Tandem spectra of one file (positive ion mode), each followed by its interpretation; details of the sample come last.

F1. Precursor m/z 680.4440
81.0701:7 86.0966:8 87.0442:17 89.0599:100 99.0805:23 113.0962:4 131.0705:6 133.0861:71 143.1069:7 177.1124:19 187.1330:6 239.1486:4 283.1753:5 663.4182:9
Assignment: Likely formula C30H62O15 ([M+NH4]+, ion C30H66NO15+). Likely class: Organooxygen compounds. (p = 0.97). It comes off at 5.6 min.
Ranked candidates for C30H62O15 [M+NH4]+: CCC(COCCOCCOCCOCCO)(COCCOCCOCCOCCO)COCCOCCOCCOCCO (in silico), p=0.10; OCCOCCOCCOCCOCCOCCOCCCCOCCOCCOCCOCCOCCOCCOCCO, p=0.04; none of these, p=0.86
Peaks: 663.4182 C30H63O15+; 283.1753 C12H27O7+; 239.1486 C10H23O6+; 187.1330 C10H19O3+; 177.1124 C8H17O4+; 143.1069 C8H15O2+; 133.0861 C6H13O3+; 131.0705 C6H11O3+; 99.0805 C6H11O+; 89.0599 C4H9O2+; 87.0442 C4H7O2+; 81.0701 C6H9+

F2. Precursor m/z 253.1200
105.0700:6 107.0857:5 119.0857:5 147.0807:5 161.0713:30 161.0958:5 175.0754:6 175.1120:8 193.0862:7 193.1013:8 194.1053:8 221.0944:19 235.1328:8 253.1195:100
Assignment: Likely formula C12H16N2O4 ([M+H]+, ion C12H17N2O4+). (p = 0.95). It comes off at 5.6 min.
Peaks: 253.1195 C12H17N2O4+ precursor; 194.1053 C10H14N2O2+•; 193.0862 C11H13O3+; 175.0754 C11H11O2+; 161.0958 C11H13O+; 161.0713 C9H9N2O+; 147.0807 C10H11O+; 119.0857 C9H11+; 107.0857 C8H11+; 105.0700 C8H9+

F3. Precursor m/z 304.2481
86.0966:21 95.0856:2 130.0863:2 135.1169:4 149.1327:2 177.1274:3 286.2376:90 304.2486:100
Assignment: Tentative composition C16H34NO4+. (p = 0.71). It comes off at 5.7 min.
Peaks: 304.2486 C16H34NO4+ precursor; 286.2376 C16H32NO3+; 135.1169 C10H15+; 86.0966 C5H12N+

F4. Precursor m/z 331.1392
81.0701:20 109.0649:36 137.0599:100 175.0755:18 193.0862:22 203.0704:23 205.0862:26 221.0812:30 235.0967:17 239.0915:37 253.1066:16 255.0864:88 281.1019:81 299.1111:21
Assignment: Likely formula C15H22O8 ([M+H]+, ion C15H23O8+). (p = 0.87). It comes off at 5.7 min.
Peaks: 281.1019 C14H17O6+; 255.0864 C12H15O6+; 253.1066 C13H17O5+; 239.0915 C12H15O5+; 235.0967 C13H15O4+; 221.0812 C12H13O4+; 205.0862 C12H13O3+; 203.0704 C12H11O3+; 193.0862 C11H13O3+; 175.0755 C11H11O2+; 137.0599 C8H9O2+; 109.0649 C7H9O+; 81.0701 C6H9+

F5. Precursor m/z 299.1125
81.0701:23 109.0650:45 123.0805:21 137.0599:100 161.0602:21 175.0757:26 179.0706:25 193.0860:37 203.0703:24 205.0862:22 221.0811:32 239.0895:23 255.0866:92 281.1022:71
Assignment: Composition C14H19O7+; not identified further. (p = 0.99) Co-elutes with F4, which gives this ion as a fragment: possibly formed in the source. It comes off at 5.7 min.
Peaks: 281.1022 C14H17O6+; 255.0866 C12H15O6+; 221.0811 C12H13O4+; 205.0862 C12H13O3+; 203.0703 C12H11O3+; 193.0860 C11H13O3+; 179.0706 C10H11O3+; 175.0757 C11H11O2+; 161.0602 C10H9O2+; 137.0599 C8H9O2+; 123.0805 C8H11O+; 109.0650 C7H9O+; 81.0701 C6H9+

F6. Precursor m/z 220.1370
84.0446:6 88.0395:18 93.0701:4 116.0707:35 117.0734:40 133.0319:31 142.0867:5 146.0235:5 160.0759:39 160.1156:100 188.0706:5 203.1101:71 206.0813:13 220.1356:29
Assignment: Composition C10H22NO2S+; not identified further. Likely class: Carboxylic acids and derivatives. (p = 0.99). It comes off at 5.8 min.
Peaks: 220.1356 C10H22NO2S+ precursor; 203.1101 C10H19O2S+; 160.1156 C8H18NS+; 142.0867 C7H12NO2+; 133.0319 C5H9O2S+; 117.0734 C6H13S+; 116.0707 C5H10NO2+; 88.0395 C3H6NO2+; 84.0446 C4H6NO+

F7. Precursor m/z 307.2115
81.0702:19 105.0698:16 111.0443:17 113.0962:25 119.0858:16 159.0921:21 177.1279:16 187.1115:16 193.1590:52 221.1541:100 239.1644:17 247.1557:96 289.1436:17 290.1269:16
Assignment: Composition C15H31O6+; not identified further. Another ion of the same compound would help confirm this. (p = 0.92). It comes off at 5.8 min.
Peaks: 239.1644 C14H23O3+; 221.1541 C14H21O2+; 193.1590 C13H21O+; 177.1279 C12H17O+; 119.0858 C9H11+; 113.0962 C7H13O+; 111.0443 C6H7O2+; 105.0698 C8H9+; 81.0702 C6H9+

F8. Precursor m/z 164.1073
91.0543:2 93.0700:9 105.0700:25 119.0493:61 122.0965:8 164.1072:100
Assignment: Likely formula C10H13NO ([M+H]+, ion C10H14NO+). Likely class: Benzene and substituted derivatives. (p = 0.98). It comes off at 5.9 min.
Peaks: 164.1072 C10H14NO+ precursor; 122.0965 C8H12N+; 119.0493 C8H7O+; 105.0700 C8H9+; 93.0700 C7H9+

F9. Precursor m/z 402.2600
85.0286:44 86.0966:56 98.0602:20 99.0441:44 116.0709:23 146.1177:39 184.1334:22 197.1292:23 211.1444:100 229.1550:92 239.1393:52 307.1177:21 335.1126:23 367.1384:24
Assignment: Likely formula C19H35N3O6 ([M+H]+, ion C19H36N3O6+). Likely class: Polypeptides. (p = 0.98). It comes off at 5.9 min.
Peaks: 239.1393 C12H19N2O3+; 229.1550 C11H21N2O3+; 211.1444 C11H19N2O2+; 197.1292 C10H17N2O2+; 184.1334 C10H18NO2+; 146.1177 C7H16NO2+; 116.0709 C5H10NO2+; 99.0441 C5H7O2+; 98.0602 C5H8NO+; 86.0966 C5H12N+; 85.0286 C4H5O2+

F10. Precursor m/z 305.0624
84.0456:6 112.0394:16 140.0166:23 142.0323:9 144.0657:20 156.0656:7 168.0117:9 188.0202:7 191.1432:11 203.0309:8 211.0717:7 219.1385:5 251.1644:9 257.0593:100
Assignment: Composition C11H17N2O4S2+; not identified further. (p = 0.91). It comes off at 6.0 min.
Peaks: 257.0593 C10H13N2O4S+; 211.0717 C9H11N2O4+; 203.0309 C7H11N2OS2+; 188.0202 C7H10NOS2+; 168.0117 C7H6NO2S+; 156.0656 C7H10NO3+; 144.0657 C6H10NO3+; 142.0323 C6H8NOS+; 140.0166 C6H6NOS+; 112.0394 C5H6NO2+

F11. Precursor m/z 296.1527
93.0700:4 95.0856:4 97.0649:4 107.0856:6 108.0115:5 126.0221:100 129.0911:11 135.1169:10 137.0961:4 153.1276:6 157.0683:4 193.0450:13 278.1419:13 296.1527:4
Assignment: Likely formula C12H25NO5S ([M+H]+, ion C12H26NO5S+). Likely class: Fatty Acyls. (p = 0.94). It comes off at 6.0 min.
Peaks: 296.1527 C12H26NO5S+ precursor; 278.1419 C12H24NO4S+; 153.1276 C10H17O+; 135.1169 C10H15+; 129.0911 C7H13O2+; 126.0221 C2H8NO3S+; 108.0115 C2H6NO2S+; 107.0856 C8H11+; 93.0700 C7H9+

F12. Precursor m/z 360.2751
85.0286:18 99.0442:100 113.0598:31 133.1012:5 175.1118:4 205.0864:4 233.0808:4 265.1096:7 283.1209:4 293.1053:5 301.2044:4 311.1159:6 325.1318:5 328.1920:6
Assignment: Composition C19H38NO5+; not identified further. Likely class: Fatty Acyls. (p = 0.98). It comes off at 6.0 min.
Peaks: 175.1118 C12H15O+; 133.1012 C10H13+; 113.0598 C6H9O2+; 99.0442 C5H7O2+; 85.0286 C4H5O2+

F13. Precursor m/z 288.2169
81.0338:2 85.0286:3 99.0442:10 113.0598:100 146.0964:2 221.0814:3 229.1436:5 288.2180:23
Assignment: Composition C15H30NO4+; not identified further. (p = 0.98). It comes off at 6.1 min.
Peaks: 288.2180 C15H30NO4+ precursor; 229.1436 C12H21O4+; 113.0598 C6H9O2+; 99.0442 C5H7O2+

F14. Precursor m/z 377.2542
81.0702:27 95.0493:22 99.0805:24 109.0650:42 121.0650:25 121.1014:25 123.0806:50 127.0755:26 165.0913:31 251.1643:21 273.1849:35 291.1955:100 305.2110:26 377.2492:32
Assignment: Likely formula C19H36O7 ([M+H]+, ion C19H37O7+). Likely class: Fatty Acyls. (p = 0.97). It comes off at 6.2 min.
Peaks: 305.2110 C19H29O3+; 291.1955 C18H27O3+; 273.1849 C18H25O2+; 165.0913 C10H13O2+; 127.0755 C7H11O2+; 123.0806 C8H11O+; 121.1014 C9H13+; 121.0650 C8H9O+; 109.0650 C7H9O+; 99.0805 C6H11O+; 95.0493 C6H7O+; 81.0702 C6H9+

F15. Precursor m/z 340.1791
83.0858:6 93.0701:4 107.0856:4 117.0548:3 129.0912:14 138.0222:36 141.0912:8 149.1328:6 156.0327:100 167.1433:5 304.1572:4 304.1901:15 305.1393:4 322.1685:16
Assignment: Likely formula C14H29NO6S ([M+H]+, ion C14H30NO6S+). (p = 0.97). It comes off at 6.2 min.
Peaks: 322.1685 C14H28NO5S+; 167.1433 C11H19O+; 156.0327 C3H10NO4S+; 149.1328 C11H17+; 141.0912 C8H13O2+; 138.0222 C3H8NO3S+; 129.0912 C7H13O2+; 83.0858 C6H11+

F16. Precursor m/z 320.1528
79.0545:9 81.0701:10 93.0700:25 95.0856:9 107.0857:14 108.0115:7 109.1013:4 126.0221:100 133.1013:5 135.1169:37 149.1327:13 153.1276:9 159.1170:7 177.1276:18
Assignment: Composition C14H26NO5S+; not identified further. (p = 0.98). It comes off at 6.2 min.
Peaks: 177.1276 C12H17O+; 159.1170 C12H15+; 153.1276 C10H17O+; 149.1327 C11H17+; 135.1169 C10H15+; 133.1013 C10H13+; 126.0221 C2H8NO3S+; 109.1013 C8H13+; 108.0115 C2H6NO2S+; 107.0857 C8H11+; 95.0856 C7H11+; 93.0700 C7H9+; 81.0701 C6H9+; 79.0545 C6H7+

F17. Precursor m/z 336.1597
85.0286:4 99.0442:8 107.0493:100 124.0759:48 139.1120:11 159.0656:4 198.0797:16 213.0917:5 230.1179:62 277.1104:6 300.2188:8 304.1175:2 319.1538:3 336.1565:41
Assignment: Composition C21H22NO3+; not identified further. (p = 1.00). It comes off at 6.3 min.
Peaks: 336.1565 C21H22NO3+ precursor; 230.1179 C14H16NO2+; 213.0917 C14H13O2+; 139.1120 C9H15O+; 124.0759 C7H10NO+; 107.0493 C7H7O+; 99.0442 C5H7O2+; 85.0286 C4H5O2+

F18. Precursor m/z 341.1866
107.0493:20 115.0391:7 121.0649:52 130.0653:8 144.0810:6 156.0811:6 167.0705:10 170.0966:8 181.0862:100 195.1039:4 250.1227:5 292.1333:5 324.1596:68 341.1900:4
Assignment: Likely formula C20H24N2O3 ([M+H]+, ion C20H25N2O3+). (p = 0.83). It comes off at 6.4 min.
Peaks: 341.1900 C20H25N2O3+ precursor; 324.1596 C20H22NO3+; 292.1333 C19H18NO2+; 250.1227 C17H16NO+; 181.0862 C10H13O3+; 170.0966 C12H12N+; 167.0705 C9H11O3+; 156.0811 C11H10N+; 144.0810 C10H10N+; 130.0653 C9H8N+; 121.0649 C8H9O+; 115.0391 C5H7O3+; 107.0493 C7H7O+

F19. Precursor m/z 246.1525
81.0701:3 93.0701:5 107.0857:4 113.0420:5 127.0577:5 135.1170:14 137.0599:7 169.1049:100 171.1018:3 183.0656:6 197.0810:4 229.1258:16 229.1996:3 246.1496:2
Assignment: Composition C12H24NO2S+; not identified further. (p = 1.00). It comes off at 6.4 min.
Peaks: 246.1496 C12H24NO2S+ precursor; 229.1258 C12H21O2S+; 169.1049 C10H17S+; 135.1170 C10H15+; 127.0577 C7H11S+; 113.0420 C6H9S+; 93.0701 C7H9+

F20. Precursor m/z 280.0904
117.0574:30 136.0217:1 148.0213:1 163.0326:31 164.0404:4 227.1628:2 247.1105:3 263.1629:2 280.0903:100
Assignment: Likely formula C16H13N3S ([M+H]+, ion C16H14N3S+). Likely class: Thioethers. (p = 0.96). It comes off at 6.5 min.
Peaks: 280.0903 C16H14N3S+ precursor; 164.0404 C8H8N2S+•; 163.0326 C8H7N2S+; 117.0574 C8H7N+•

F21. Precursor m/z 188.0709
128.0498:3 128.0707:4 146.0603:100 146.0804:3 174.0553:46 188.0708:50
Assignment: Composition C11H10NO2+; not identified further. (p = 1.00). It comes off at 6.5 min.
Peaks: 188.0708 C11H10NO2+ precursor; 174.0553 C10H8NO2+; 146.0603 C9H8NO+

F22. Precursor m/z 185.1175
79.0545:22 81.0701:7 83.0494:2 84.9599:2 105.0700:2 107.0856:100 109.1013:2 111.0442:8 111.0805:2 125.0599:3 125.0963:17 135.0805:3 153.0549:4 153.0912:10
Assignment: Composition C10H17O3+; not identified further. (p = 0.97). It comes off at 6.6 min.
Peaks: 153.0912 C9H13O2+; 125.0963 C8H13O+; 111.0442 C6H7O2+; 107.0856 C8H11+; 81.0701 C6H9+; 79.0545 C6H7+

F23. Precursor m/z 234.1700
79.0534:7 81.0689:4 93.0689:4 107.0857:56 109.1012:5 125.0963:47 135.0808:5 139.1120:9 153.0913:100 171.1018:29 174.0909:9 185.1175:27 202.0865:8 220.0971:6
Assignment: Likely formula C11H20O4 ([M+NH4]+, ion C11H24NO4+). (p = 0.98). It comes off at 6.6 min.
Peaks: 185.1175 C10H17O3+; 171.1018 C9H15O3+; 153.0913 C9H13O2+; 139.1120 C9H15O+; 135.0808 C9H11O+; 125.0963 C8H13O+; 109.1012 C8H13+; 107.0857 C8H11+; 79.0534 C6H7+

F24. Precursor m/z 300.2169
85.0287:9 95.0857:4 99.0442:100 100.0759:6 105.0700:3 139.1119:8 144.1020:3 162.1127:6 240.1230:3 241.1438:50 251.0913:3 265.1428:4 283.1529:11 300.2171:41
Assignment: Composition C16H30NO4+; not identified further. Likely class: Fatty Acyls. (p = 1.00). It comes off at 6.6 min.
Ranked candidates for C16H30NO4 [M]+: [4-carboxy-3-[(E)-oct-2-enoyl]oxybutyl]-trimethylazanium, CCCCCC=CC(=O)OC(CC[N+](C)(C)C)CC(=O)O, p=0.22; none of these, p=0.78
Peaks: 300.2171 C16H30NO4+ precursor; 241.1438 C13H21O4+; 162.1127 C7H16NO3+; 139.1119 C9H15O+; 100.0759 C5H10NO+; 99.0442 C5H7O2+; 95.0857 C7H11+; 85.0287 C4H5O2+

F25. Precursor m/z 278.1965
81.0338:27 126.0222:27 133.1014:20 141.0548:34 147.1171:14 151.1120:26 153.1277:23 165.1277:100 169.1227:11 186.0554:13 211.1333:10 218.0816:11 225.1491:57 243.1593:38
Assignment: Likely formula C13H24O5 ([M+NH4]+, ion C13H28NO5+). (p = 0.98). It comes off at 6.7 min.
Peaks: 243.1593 C13H23O4+; 225.1491 C13H21O3+; 211.1333 C12H19O3+; 169.1227 C10H17O2+; 165.1277 C11H17O+; 153.1277 C10H17O+; 151.1120 C10H15O+; 147.1171 C11H15+; 141.0548 C7H9O3+; 133.1014 C10H13+; 81.0338 C5H5O+

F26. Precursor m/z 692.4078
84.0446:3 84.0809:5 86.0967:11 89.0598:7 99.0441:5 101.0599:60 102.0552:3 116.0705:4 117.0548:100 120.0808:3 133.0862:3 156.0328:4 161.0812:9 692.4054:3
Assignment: Likely formula C30H58O16 ([M+NH4]+, ion C30H62NO16+). Likely class: Carboxylic acids and derivatives. (p = 0.93). It comes off at 6.7 min.
Ranked candidates for C30H58O16 [M+NH4]+: COC(=O)CCOCCOCCOCCOCCOCCOCCOCCOCCOCCOCCOCCOCCC(=O)OC, p=0.16; CCOC(=O)CCOCCOCCOCCOCCOCCOCCOCCOCCOCCOCCOCCOCC(=O)OC, p=0.13; CCC(=O)OCCOCCOCCOCCOCCOCCOCCOCCOCCOCCOCCOCCOCC(=O)OC (in silico), p=0.04; none of these, p=0.67
Peaks: 692.4054 C30H62NO16+ precursor; 161.0812 C7H13O4+; 117.0548 C5H9O3+; 101.0599 C5H9O2+; 99.0441 C5H7O2+; 89.0598 C4H9O2+

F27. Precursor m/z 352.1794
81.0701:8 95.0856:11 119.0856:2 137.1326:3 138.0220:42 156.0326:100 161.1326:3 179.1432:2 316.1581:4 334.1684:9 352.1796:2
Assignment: Best formula C15H29NO6S as [M+H]+; not identified further. It comes off at 6.8 min.
Peaks: 352.1796 C15H30NO6S+ precursor; 334.1684 C15H28NO5S+; 156.0326 C3H10NO4S+; 138.0220 C3H8NO3S+; 95.0856 C7H11+; 81.0701 C6H9+

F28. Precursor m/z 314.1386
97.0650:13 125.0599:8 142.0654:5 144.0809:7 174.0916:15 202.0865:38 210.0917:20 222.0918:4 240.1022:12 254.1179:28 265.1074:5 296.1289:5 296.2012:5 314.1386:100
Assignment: Tentative composition C18H20NO4+. (p = 0.85). It comes off at 6.8 min.
Peaks: 314.1386 C18H20NO4+ precursor; 296.1289 C18H18NO3+; 254.1179 C16H16NO2+; 240.1022 C15H14NO2+; 222.0918 C15H12NO+; 210.0917 C14H12NO+; 202.0865 C12H12NO2+; 174.0916 C11H12NO+; 144.0809 C10H10N+; 142.0654 C10H8N+; 125.0599 C7H9O2+; 97.0650 C6H9O+

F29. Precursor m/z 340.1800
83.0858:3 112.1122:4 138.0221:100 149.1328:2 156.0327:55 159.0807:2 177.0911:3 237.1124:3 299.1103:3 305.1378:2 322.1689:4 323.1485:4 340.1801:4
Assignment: Likely formula C14H29NO6S ([M+H]+, ion C14H30NO6S+). (p = 0.97). It comes off at 6.8 min.
Peaks: 340.1801 C14H30NO6S+ precursor; 322.1689 C14H28NO5S+; 156.0327 C3H10NO4S+; 138.0221 C3H8NO3S+; 112.1122 C7H14N+

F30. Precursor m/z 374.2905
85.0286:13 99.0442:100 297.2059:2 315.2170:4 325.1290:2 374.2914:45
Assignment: Composition C20H40NO5+; not identified further. (p = 0.99). It comes off at 6.9 min.
Peaks: 374.2914 C20H40NO5+ precursor; 315.2170 C17H31O5+; 99.0442 C5H7O2+; 85.0286 C4H5O2+

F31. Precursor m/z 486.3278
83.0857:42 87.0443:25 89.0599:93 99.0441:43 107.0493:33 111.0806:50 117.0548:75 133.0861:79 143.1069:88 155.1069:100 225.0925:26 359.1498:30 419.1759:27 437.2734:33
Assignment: Likely formula C22H44O10 ([M+NH4]+, ion C22H48NO10+). (p = 0.94). It comes off at 7.0 min.
Peaks: 437.2734 C21H41O9+; 155.1069 C9H15O2+; 143.1069 C8H15O2+; 133.0861 C6H13O3+; 117.0548 C5H9O3+; 111.0806 C7H11O+; 107.0493 C7H7O+; 99.0441 C5H7O2+; 89.0599 C4H9O2+; 87.0443 C4H7O2+; 83.0857 C6H11+

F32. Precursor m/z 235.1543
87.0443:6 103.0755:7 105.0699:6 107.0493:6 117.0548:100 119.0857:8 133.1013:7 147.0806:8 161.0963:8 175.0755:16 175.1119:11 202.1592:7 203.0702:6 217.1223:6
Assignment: Likely formula C11H22O5 ([M+H]+, ion C11H23O5+). (p = 0.96). It comes off at 7.1 min.
Peaks: 147.0806 C10H11O+; 133.1013 C10H13+; 119.0857 C9H11+; 117.0548 C5H9O3+; 107.0493 C7H7O+; 105.0699 C8H9+; 103.0755 C5H11O2+; 87.0443 C4H7O2+

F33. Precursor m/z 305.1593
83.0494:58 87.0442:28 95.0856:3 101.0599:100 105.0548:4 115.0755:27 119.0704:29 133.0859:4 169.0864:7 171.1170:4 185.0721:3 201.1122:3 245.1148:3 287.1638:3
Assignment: Likely formula C14H24O7 ([M+H]+, ion C14H25O7+). (p = 0.98). It comes off at 7.1 min.
Peaks: 169.0864 C9H13O3+; 119.0704 C5H11O3+; 115.0755 C6H11O2+; 101.0599 C5H9O2+; 87.0442 C4H7O2+; 83.0494 C5H7O+

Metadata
Source given for the study: environmental samples
Acquired on: Q Exactive
Run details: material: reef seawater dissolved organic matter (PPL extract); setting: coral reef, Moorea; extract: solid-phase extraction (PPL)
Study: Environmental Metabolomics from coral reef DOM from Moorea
